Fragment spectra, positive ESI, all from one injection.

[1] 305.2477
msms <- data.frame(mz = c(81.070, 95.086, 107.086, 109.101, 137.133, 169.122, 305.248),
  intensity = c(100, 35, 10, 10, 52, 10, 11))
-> Likely formula C20H32O2 ([M+H]+, ion C20H33O2+). Eluted at 673 s.
Ranked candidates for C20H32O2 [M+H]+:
C=CCC12CCCC1(OC1CC3CCC1(C)C3(C)C)OCC2 (0.08)
CC1=CCC(CCOC(=O)CC2CC=C(C)C2(C)C)C1(C)C (0.04)
CC(C)=CC1C(C(=O)OC2CC3CCC2(C)C3(C)C)C1(C)C (0.04)
CC1(C)C2CCC(C2)C1C(=O)OC1CC2CCC1(C)C2(C)C (0.03)
other (0.81)
Annotated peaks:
305.248: C20H33O2+ (precursor)
169.122: C10H17O2+
137.133: C10H17+
109.101: C8H13+
107.086: C8H11+
95.086: C7H11+
81.070: C6H9+

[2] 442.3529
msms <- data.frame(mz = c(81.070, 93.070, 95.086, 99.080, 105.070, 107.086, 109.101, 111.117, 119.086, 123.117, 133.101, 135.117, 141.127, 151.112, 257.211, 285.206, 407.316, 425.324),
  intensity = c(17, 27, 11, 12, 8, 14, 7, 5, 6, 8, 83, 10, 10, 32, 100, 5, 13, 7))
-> Likely formula C25H44O5 ([M+NH4]+, ion C25H48NO5+). Eluted at 674 s.
Annotated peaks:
407.316: C25H43O4+ (H2O + NH3 lost)
285.206: C16H29O4+
257.211: C15H29O3+
151.112: C10H15O+
141.127: C9H17O+
135.117: C10H15+
133.101: C10H13+
123.117: C9H15+
119.086: C9H11+
111.117: C8H15+
109.101: C8H13+
107.086: C8H11+
105.070: C8H9+
99.080: C6H11O+
95.086: C7H11+
93.070: C7H9+
81.070: C6H9+

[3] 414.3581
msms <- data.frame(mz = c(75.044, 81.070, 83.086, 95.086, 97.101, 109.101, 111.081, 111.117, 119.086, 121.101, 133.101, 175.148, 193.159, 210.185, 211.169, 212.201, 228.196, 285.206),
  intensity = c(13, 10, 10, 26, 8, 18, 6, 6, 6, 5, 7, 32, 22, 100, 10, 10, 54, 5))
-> Best ion formula, uncertain: C24H48NO4+. Eluted at 675 s.
Annotated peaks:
285.206: C16H29O4+
228.196: C13H26NO2+
212.201: C13H26NO+
211.169: C13H23O2+
210.185: C13H24NO+
193.159: C13H21O+
175.148: C13H19+
133.101: C10H13+
121.101: C9H13+
119.086: C9H11+
111.117: C8H15+
111.081: C7H11O+
109.101: C8H13+
97.101: C7H13+
95.086: C7H11+
83.086: C6H11+
81.070: C6H9+
75.044: C3H7O2+

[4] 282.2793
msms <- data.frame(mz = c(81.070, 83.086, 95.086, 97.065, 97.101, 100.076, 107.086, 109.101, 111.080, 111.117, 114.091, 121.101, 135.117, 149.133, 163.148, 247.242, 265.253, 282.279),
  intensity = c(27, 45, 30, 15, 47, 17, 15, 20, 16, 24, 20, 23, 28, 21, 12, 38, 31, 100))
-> Composition C18H36NO+; not identified further. Eluted at 677 s.
Annotated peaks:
282.279: C18H36NO+ (precursor)
265.253: C18H33O+ (NH3 lost)
247.242: C18H31+ (H2O + NH3 lost)
149.133: C11H17+
135.117: C10H15+
121.101: C9H13+
114.091: C6H12NO+
111.117: C8H15+
111.080: C7H11O+
109.101: C8H13+
107.086: C8H11+
100.076: C5H10NO+
97.101: C7H13+
97.065: C6H9O+
95.086: C7H11+
83.086: C6H11+
81.070: C6H9+

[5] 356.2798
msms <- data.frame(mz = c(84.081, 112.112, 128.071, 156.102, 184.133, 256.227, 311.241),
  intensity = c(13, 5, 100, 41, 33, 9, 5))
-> Composition C20H38NO4+; not identified further. Eluted at 679 s.
Annotated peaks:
256.227: C15H30NO2+
184.133: C10H18NO2+
156.102: C8H14NO2+
128.071: C6H10NO2+
112.112: C7H14N+
84.081: C5H10N+

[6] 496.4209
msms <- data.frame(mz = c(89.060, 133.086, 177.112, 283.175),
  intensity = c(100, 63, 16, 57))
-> Likely formula C26H54O7 ([M+NH4]+, ion C26H58NO7+). Class: Organooxygen compounds. Eluted at 680 s.
Ranked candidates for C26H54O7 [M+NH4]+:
3,6,9,12,15,18-Hexaoxadotriacontan-1-ol, CCCCCCCCCCCCCCOCCOCCOCCOCCOCCOCCO (0.30)
CCCCCCCCCCCCC(C)OCCOCCOCCOCCOCCOCCO (in silico) (0.07)
other (0.63)
Annotated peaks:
283.175: C12H27O7+

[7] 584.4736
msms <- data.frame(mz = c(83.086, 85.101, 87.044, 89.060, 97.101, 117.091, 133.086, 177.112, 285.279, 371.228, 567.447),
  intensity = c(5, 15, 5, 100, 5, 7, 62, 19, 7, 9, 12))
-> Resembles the [M+NH4]+ spectrum of Polidocanol (CCCCCCCCCCCCOCCOCCOCCOCCOCCOCCOCCOCCOCCO, m/z 600.4681); the precursor differs by -O. So [M+NH4]+ of C30H62O9. Likely change: one oxygen fewer (a deoxy form). The scaffold is a hypothesis. Eluted at 685 s.
Annotated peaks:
567.447: C30H63O9+ (NH3 lost)
371.228: C16H35O9+
285.279: C18H37O2+
177.112: C8H17O4+
133.086: C6H13O3+
117.091: C6H13O2+
97.101: C7H13+
89.060: C4H9O2+
87.044: C4H7O2+
85.101: C6H13+
83.086: C6H11+

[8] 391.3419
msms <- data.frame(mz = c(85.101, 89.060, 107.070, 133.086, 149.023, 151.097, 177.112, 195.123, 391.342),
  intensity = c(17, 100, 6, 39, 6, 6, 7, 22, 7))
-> Composition C22H47O5+; not identified further. Possibly formed in the source. Eluted at 686 s.
Annotated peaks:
391.342: C22H47O5+ (precursor)
195.123: C8H19O5+
151.097: C6H15O4+
107.070: C4H11O3+
85.101: C6H13+

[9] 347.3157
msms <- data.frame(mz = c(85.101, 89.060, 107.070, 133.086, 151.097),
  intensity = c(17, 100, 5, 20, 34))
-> Composition C20H43O4+; not identified further. Eluted at 686 s.
Annotated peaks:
151.097: C6H15O4+
107.070: C4H11O3+
85.101: C6H13+

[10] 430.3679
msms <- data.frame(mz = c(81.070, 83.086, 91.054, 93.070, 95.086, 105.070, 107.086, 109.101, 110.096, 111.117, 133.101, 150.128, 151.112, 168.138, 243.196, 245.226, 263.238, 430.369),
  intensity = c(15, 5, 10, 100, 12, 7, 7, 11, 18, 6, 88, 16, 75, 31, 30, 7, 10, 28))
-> Composition C28H48NO2+; not identified further. Eluted at 689 s.
Annotated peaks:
430.369: C28H48NO2+ (precursor)
263.238: C18H31O+
245.226: C18H29+
168.138: C10H18NO+
151.112: C10H15O+
150.128: C10H16N+
133.101: C10H13+
111.117: C8H15+
110.096: C7H12N+
109.101: C8H13+
107.086: C8H11+
105.070: C8H9+
95.086: C7H11+
93.070: C7H9+
91.054: C7H7+
83.086: C6H11+
81.070: C6H9+

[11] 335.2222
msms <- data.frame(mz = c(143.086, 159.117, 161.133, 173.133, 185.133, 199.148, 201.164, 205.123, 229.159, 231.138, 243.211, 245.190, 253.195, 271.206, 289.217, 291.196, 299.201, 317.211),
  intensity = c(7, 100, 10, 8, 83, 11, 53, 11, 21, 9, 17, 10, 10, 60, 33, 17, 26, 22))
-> Composition C20H31O4+; not identified further. Eluted at 691 s.
Annotated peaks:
317.211: C20H29O3+ (H2O lost)
299.201: C20H27O2+ (2 H2O lost)
291.196: C18H27O3+ (C2H4O lost)
289.217: C19H29O2+ (CH2O2 lost)
271.206: C19H27O+ (CH2O2 + H2O lost)
253.195: C19H25+ (CH6O4 lost)
245.190: C17H25O+ (C3H6O3 lost)
243.211: C18H27+ (C2H4O4 lost)
231.138: C15H19O2+
229.159: C16H21O+
205.123: C13H17O2+
201.164: C15H21+
199.148: C15H19+
185.133: C14H17+
173.133: C13H17+
161.133: C12H17+
159.117: C12H15+
143.086: C11H11+

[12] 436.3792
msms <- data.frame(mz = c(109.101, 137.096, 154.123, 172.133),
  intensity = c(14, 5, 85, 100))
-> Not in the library, but it fragments like FA 18:1 amide of gamma-aminobutyric acid offset by +68.0626 = +C5H8. So [M+H]+ of C27H49NO3. Treat the relationship as a lead only. Eluted at 691 s.
Annotated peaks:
172.133: C9H18NO2+
154.123: C9H16NO+
137.096: C9H13O+
109.101: C8H13+

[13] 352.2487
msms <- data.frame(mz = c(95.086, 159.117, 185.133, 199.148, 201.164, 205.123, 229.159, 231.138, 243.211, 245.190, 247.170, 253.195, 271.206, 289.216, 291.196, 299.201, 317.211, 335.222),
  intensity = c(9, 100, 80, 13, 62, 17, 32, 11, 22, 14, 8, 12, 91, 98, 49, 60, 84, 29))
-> Likely formula C20H30O4 ([M+NH4]+, ion C20H34NO4+). Eluted at 691 s.
Annotated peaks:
335.222: C20H31O4+ (NH3 lost)
317.211: C20H29O3+ (H2O + NH3 lost)
299.201: C20H27O2+ (2 H2O + NH3 lost)
291.196: C18H27O3+ (C2H7NO lost)
289.216: C19H29O2+ (CH5NO2 lost)
271.206: C19H27O+ (CH7NO3 lost)
253.195: C19H25+ (CH9NO4 lost)
247.170: C16H23O2+
245.190: C17H25O+
243.211: C18H27+
205.123: C13H17O2+
201.164: C15H21+
185.133: C14H17+
159.117: C12H15+
95.086: C7H11+

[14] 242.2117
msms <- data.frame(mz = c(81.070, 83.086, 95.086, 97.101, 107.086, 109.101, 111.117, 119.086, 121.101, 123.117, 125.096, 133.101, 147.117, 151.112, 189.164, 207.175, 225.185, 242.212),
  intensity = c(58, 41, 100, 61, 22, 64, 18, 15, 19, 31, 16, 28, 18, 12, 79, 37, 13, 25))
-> Composition C14H28NO2+; not identified further. Eluted at 692 s.
Annotated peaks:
242.212: C14H28NO2+ (precursor)
225.185: C14H25O2+ (NH3 lost)
207.175: C14H23O+ (H2O + NH3 lost)
189.164: C14H21+ (2 H2O + NH3 lost)
147.117: C11H15+ (C3H13NO2 lost)
133.101: C10H13+
125.096: C8H13O+
123.117: C9H15+
121.101: C9H13+
119.086: C9H11+
111.117: C8H15+
109.101: C8H13+
107.086: C8H11+
97.101: C7H13+
95.086: C7H11+
83.086: C6H11+
81.070: C6H9+

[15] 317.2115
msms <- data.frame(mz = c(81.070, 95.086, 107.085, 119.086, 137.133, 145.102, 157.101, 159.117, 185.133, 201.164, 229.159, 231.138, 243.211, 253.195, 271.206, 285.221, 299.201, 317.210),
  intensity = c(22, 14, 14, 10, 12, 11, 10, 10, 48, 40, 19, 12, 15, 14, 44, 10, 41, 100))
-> Composition C20H29O3+; not identified further. Possibly an in-source product of scan 11. Eluted at 692 s.
Annotated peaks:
317.210: C20H29O3+ (precursor)
299.201: C20H27O2+ (H2O lost)
271.206: C19H27O+ (CH2O2 lost)
253.195: C19H25+ (CH2O2 + H2O lost)
243.211: C18H27+ (C2H2O3 lost)
231.138: C15H19O2+ (C5H10O lost)
229.159: C16H21O+ (C4H8O2 lost)
201.164: C15H21+
185.133: C14H17+
159.117: C12H15+
157.101: C12H13+
145.102: C11H13+
137.133: C10H17+
119.086: C9H11+
107.085: C8H11+
95.086: C7H11+
81.070: C6H9+

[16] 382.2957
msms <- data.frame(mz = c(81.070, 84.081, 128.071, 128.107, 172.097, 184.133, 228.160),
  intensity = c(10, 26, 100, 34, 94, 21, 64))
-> Best ion formula, uncertain: C22H40NO4+. Eluted at 693 s.
Annotated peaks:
228.160: C12H22NO3+
184.133: C10H18NO2+
172.097: C8H14NO3+
128.107: C7H14NO+
128.071: C6H10NO2+
84.081: C5H10N+
81.070: C6H9+

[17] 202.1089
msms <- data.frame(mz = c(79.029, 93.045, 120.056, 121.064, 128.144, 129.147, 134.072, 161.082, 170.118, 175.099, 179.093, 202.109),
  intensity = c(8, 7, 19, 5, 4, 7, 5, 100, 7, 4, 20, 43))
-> Composition C10H12N5+; not identified further. Eluted at 694 s.
Annotated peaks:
202.109: C10H12N5+ (precursor)
175.099: C9H11N4+ (HCN lost)
161.082: C8H9N4+ (C2H3N lost)
134.072: C7H8N3+ (C3H4N2 lost)
120.056: C6H6N3+ (C4H6N2 lost)
93.045: C5H5N2+
79.029: C4H3N2+

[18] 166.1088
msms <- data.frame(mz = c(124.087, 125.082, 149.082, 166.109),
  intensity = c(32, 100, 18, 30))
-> Composition C7H12N5+; not identified further. Eluted at 700 s.
Annotated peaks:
166.109: C7H12N5+ (precursor)
149.082: C7H9N4+ (NH3 lost)
125.082: C5H9N4+ (C2H3N lost)
124.087: C6H10N3+ (CH2N2 lost)

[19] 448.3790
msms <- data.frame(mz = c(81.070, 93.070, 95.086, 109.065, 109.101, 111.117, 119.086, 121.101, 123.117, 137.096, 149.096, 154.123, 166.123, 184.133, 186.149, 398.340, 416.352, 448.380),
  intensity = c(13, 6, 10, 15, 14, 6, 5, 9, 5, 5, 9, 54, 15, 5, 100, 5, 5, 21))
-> Best ion formula, uncertain: C28H50NO3+. Eluted at 701 s.
Annotated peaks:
448.380: C28H50NO3+ (precursor)
416.352: C27H46NO2+ (CH4O lost)
186.149: C10H20NO2+
184.133: C10H18NO2+
166.123: C10H16NO+
154.123: C9H16NO+
149.096: C10H13O+
137.096: C9H13O+
123.117: C9H15+
121.101: C9H13+
119.086: C9H11+
111.117: C8H15+
109.101: C8H13+
109.065: C7H9O+
95.086: C7H11+
93.070: C7H9+
81.070: C6H9+

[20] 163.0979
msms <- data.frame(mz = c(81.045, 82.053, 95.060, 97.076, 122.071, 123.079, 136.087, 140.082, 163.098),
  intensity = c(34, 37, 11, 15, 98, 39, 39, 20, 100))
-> Composition C8H11N4+; not identified further. Eluted at 705 s.
Annotated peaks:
163.098: C8H11N4+ (precursor)
136.087: C7H10N3+ (HCN lost)
123.079: C6H9N3+•
122.071: C6H8N3+ (C2H3N lost)
97.076: C5H9N2+ (C3H2N2 lost)
95.060: C5H7N2+ (C3H4N2 lost)
81.045: C4H5N2+ (C4H6N2 lost)

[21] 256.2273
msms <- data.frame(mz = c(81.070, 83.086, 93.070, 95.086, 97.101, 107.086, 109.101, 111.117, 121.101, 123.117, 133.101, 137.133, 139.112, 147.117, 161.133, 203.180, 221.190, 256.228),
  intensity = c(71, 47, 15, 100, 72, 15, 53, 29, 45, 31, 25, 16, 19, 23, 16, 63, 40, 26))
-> Composition C15H30NO2+; not identified further. Eluted at 710 s.
Annotated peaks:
256.228: C15H30NO2+ (precursor)
221.190: C15H25O+ (H2O + NH3 lost)
203.180: C15H23+ (2 H2O + NH3 lost)
161.133: C12H17+ (C3H13NO2 lost)
139.112: C9H15O+
137.133: C10H17+
133.101: C10H13+
123.117: C9H15+
121.101: C9H13+
111.117: C8H15+
109.101: C8H13+
107.086: C8H11+
97.101: C7H13+
95.086: C7H11+
93.070: C7H9+
83.086: C6H11+
81.070: C6H9+

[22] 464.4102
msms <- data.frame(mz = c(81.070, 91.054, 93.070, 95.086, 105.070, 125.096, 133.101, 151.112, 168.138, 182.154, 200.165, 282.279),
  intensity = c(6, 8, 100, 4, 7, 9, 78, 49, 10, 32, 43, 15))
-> Likely formula C29H53NO3 ([M+H]+, ion C29H54NO3+). Eluted at 711 s.
Annotated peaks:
282.279: C18H36NO+
200.165: C11H22NO2+
182.154: C11H20NO+
168.138: C10H18NO+
151.112: C10H15O+
133.101: C10H13+
125.096: C8H13O+
105.070: C8H9+
95.086: C7H11+
93.070: C7H9+
91.054: C7H7+
81.070: C6H9+

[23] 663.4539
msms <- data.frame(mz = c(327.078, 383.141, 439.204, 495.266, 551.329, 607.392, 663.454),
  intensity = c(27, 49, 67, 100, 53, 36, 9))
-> [M+H]+ of Tris(2,4-di-tert-butylphenyl)phosphate (C42H63O4P); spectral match. CC(C)(C)c1ccc(OP(=O)(Oc2ccc(C(C)(C)C)cc2C(C)(C)C)Oc2ccc(C(C)(C)C)cc2C(C)(C)C)c(C(C)(C)C)c1. Eluted at 712 s.
Annotated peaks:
663.454: C42H64O4P+ (precursor)
607.392: C38H56O4P+ (C4H8 lost)
551.329: C34H48O4P+
495.266: C30H40O4P+
439.204: C26H32O4P+
383.141: C22H24O4P+

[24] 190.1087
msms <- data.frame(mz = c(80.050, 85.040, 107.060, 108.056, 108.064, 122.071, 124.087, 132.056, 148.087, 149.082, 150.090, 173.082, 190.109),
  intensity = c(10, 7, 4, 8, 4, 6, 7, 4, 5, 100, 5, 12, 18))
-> Composition C9H12N5+; not identified further. Eluted at 712 s.
Annotated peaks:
190.109: C9H12N5+ (precursor)
173.082: C9H9N4+ (NH3 lost)
149.082: C7H9N4+ (C2H3N lost)
148.087: C8H10N3+ (CH2N2 lost)
132.056: C7H6N3+ (C2H6N2 lost)
124.087: C6H10N3+ (C3H2N2 lost)
122.071: C6H8N3+ (C3H4N2 lost)
108.056: C5H6N3+ (C4H6N2 lost)
107.060: C6H7N2+ (C3H5N3 lost)
80.050: C5H6N+

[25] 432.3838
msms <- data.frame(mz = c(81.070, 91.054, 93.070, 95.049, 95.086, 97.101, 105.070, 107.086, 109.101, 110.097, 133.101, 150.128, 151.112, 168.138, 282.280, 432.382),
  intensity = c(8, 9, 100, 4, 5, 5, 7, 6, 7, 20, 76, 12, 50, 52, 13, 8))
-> Likely formula C28H49NO2 ([M+H]+, ion C28H50NO2+). Eluted at 714 s.
Annotated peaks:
432.382: C28H50NO2+ (precursor)
282.280: C18H36NO+
168.138: C10H18NO+
151.112: C10H15O+
150.128: C10H16N+
133.101: C10H13+
110.097: C7H12N+
109.101: C8H13+
107.086: C8H11+
105.070: C8H9+
97.101: C7H13+
95.086: C7H11+
95.049: C6H7O+
93.070: C7H9+
91.054: C7H7+
81.070: C6H9+

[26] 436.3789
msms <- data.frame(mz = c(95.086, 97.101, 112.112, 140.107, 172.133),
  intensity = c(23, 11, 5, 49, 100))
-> Likely formula C27H49NO3 ([M+H]+, ion C27H50NO3+). Eluted at 715 s.
Annotated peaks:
172.133: C9H18NO2+
140.107: C8H14NO+
112.112: C7H14N+
97.101: C7H13+
95.086: C7H11+

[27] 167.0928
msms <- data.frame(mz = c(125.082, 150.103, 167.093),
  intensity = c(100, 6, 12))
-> Likely formula C7H10N4O ([M+H]+, ion C7H11N4O+). Class: Organonitrogen compounds. Eluted at 716 s.
Ranked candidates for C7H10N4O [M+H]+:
CC(=O)Nc1nc(C)nc(C)n1 (in silico) (0.06)
CC(=O)Nc1nnc(C)c(C)n1 (in silico) (0.05)
N-[6-(methylamino)pyrimidin-4-yl]acetamide, CNc1cc(NC(C)=O)ncn1 (0.04)
other (0.85)
Annotated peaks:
167.093: C7H11N4O+ (precursor)
125.082: C5H9N4+ (C2H2O lost)

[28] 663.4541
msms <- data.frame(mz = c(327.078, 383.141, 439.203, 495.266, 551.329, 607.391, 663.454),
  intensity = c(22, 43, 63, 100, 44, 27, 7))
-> No annotation. Eluted at 717 s.

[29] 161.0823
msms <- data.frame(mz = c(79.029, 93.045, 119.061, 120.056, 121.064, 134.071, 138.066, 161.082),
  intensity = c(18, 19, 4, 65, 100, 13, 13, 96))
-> Composition C8H9N4+; not identified further. Eluted at 718 s.
Annotated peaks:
161.082: C8H9N4+ (precursor)
134.071: C7H8N3+ (HCN lost)
121.064: C6H7N3+•
120.056: C6H6N3+ (C2H3N lost)
119.061: C7H7N2+ (CH2N2 lost)
93.045: C5H5N2+ (C3H4N2 lost)
79.029: C4H3N2+ (C4H6N2 lost)

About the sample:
Source given for the study: environmental samples
MS platform: Q Exactive
Preparation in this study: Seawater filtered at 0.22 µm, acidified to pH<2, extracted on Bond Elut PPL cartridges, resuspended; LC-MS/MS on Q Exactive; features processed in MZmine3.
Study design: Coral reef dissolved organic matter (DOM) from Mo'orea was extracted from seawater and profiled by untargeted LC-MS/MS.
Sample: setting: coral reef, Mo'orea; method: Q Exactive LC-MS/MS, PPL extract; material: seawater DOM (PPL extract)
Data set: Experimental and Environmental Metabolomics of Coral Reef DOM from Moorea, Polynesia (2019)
